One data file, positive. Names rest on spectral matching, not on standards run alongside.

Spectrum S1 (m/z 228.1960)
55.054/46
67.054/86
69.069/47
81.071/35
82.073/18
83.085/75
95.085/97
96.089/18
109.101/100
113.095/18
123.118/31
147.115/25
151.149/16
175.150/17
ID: The ion is C13H26NO2+. Observed at 12.6 min.
Annotated peaks: 123.118 = C9H15+; 109.101 = C8H13+; 95.085 = C7H11+; 83.085 = C6H11+; 81.071 = C6H9+; 69.069 = C5H9+; 67.054 = C5H7+; 55.054 = C4H7+

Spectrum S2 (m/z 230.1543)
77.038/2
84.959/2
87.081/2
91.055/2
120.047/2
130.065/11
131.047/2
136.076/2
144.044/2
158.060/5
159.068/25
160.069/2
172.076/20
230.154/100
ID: C15H20NO+; most likely C15H19NO as [M+H]+. No structure assigned. Likely class: Quinolines and derivatives. Observed at 12.1 min.
Annotated peaks: 230.154 = C15H20NO+ precursor; 172.076 = C11H10NO+ (C4H10 lost); 159.068 = C10H9NO+•; 158.060 = C10H8NO+ (C5H12 lost); 144.044 = C9H6NO+ (C6H14 lost); 136.076 = C8H10NO+ (C7H10 lost); 130.065 = C9H8N+; 87.081 = C5H11O+; 77.038 = C6H5+
Possible structures for C15H19NO [M+H]+ (probability): 2-hexyl-1H-quinolin-4-one, CCCCCCc1cc(=O)c2ccccc2[nH]1 (in silico): 19%; 2-(2,3-dimethylbutyl)quinoline-4-one, CC(C)C(C)Cc1cc(=O)c2ccccc2[nH]1: 5%; 2-(4-methylpentan-2-yl)-1H-quinolin-4-one, CC(C)CC(C)c1cc(=O)c2ccccc2[nH]1: 4%; something else: 72%

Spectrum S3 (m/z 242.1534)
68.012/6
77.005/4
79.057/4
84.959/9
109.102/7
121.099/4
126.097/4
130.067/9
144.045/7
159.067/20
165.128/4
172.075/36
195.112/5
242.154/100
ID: The ion is C16H20NO+. Likely class: Quinolines and derivatives. Observed at 12.2 min.
Annotated peaks: 242.154 = C16H20NO+ precursor; 172.075 = C11H10NO+ (C5H10 lost); 165.128 = C11H17O+ (C5H3N lost); 159.067 = C10H9NO+•; 144.045 = C9H6NO+ (C7H14 lost); 109.102 = C8H13+; 68.012 = C3H2NO+

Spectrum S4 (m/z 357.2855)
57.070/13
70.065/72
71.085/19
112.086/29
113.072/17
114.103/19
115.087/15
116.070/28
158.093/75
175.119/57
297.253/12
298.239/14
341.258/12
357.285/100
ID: Tentative: Arg-C12:0 (C18H36N4O3, [M+H]+), C(CCCNC(=N)N)(NC(=O)CCCCCCCCCCC)C(=O)O, or a close isomer. Chain, branch and double-bond positions are not determined. Observed at 12.6 min.
Annotated peaks: 357.285 = C18H37N4O3+ precursor; 297.253 = C17H33N2O2+ (CH4N2O lost); 175.119 = C6H15N4O2+; 158.093 = C6H12N3O2+; 116.070 = C5H10NO2+; 115.087 = C5H11N2O+; 114.103 = C5H12N3+; 113.072 = C5H9N2O+; 112.086 = C5H10N3+; 71.085 = C5H11+; 70.065 = C4H8N+; 57.070 = C4H9+

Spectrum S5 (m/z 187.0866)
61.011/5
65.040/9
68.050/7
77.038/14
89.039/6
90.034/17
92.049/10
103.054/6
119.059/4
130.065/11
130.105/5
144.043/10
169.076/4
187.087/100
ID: C11H11N2O+; most likely C11H10N2O as [M+H]+. No structure assigned. Observed at 12.4 min.
Annotated peaks: 187.087 = C11H11N2O+ precursor; 169.076 = C11H9N2+ (H2O lost); 130.065 = C9H8N+ (C2H3NO lost); 103.054 = C8H7+ (C3H4N2O lost); 92.049 = C6H6N+ (C5H5NO lost); 90.034 = C6H4N+ (C5H7NO lost); 89.039 = C7H5+ (C4H6N2O lost); 77.038 = C6H5+; 68.050 = C4H6N+
Possible structures for C11H10N2O [M+H]+ (probability): 2-(2-benzofuranyl)-4,5-dihydro-1H-imidazole, c1ccc2oc(C3=NCCN3)cc2c1: 25%; 4-(1H-pyrrol-2-ylmethylideneamino)phenol, Oc1ccc(N=Cc2ccc[nH]2)cc1: 3%; something else: 72%

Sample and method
Organism: Pseudomonas aeruginosa
Instrument: timsTOF Pro
Sample: strain: isolate MHH16798; medium: LB medium; material: bacterial cell pellet; time: grown to OD600 about 2; extract: methanol; method: reversed-phase C18 LC-MS, ESI positive, timsTOF Pro
Project: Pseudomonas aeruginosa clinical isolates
